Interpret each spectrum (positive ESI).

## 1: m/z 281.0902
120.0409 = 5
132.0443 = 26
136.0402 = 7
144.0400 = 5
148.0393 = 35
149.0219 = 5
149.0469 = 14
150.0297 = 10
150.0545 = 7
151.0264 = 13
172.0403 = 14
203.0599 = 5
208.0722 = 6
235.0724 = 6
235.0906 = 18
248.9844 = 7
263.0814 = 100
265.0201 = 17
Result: Likely formula C16H12N2O3 ([M+H]+, ion C16H13N2O3+). tR 0.4 min.
Peak assignments: 263.0814 C16H11N2O2+ loss of H2O | 172.0403 C10H6NO2+ | 150.0545 C8H8NO2+ | 149.0219 C8H5O3+ | 148.0393 C8H6NO2+ | 136.0402 C7H6NO2+ | 132.0443 C8H6NO+

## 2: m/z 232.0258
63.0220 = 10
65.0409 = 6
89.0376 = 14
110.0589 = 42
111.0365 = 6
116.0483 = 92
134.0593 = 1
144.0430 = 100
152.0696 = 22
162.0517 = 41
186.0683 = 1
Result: Level 4: C8H9NO5S | [M+H]+. tR 0.5 min.
Peak assignments: 152.0696 C8H10NO2+ loss of SO3 | 116.0483 C8H6N+ | 110.0589 C6H8NO+ | 89.0376 C7H5+ | 63.0220 C5H3+

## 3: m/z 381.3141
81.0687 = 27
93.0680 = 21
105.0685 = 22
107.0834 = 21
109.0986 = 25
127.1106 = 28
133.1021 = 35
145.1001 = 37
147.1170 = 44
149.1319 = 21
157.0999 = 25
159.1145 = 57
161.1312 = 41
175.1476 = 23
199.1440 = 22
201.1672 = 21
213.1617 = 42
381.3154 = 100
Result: The ion is C27H41O+. tR 0.5 min.
Peak assignments: 381.3154 precursor | 213.1617 C16H21+ | 175.1476 C13H19+ | 161.1312 C12H17+ | 159.1145 C12H15+ | 157.0999 C12H13+ | 149.1319 C11H17+ | 147.1170 C11H15+ | 145.1001 C11H13+ | 133.1021 C10H13+ | 127.1106 C8H15O+ | 107.0834 C8H11+ | 105.0685 C8H9+ | 93.0680 C7H9+ | 81.0687 C6H9+

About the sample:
Preparation in this study: UPLC-QTOF-MS of vinegar, positive mode.
Study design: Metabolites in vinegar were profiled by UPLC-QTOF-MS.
This injection: run type: pooled QC; method: positive mode UPLC-QTOF
Dataset: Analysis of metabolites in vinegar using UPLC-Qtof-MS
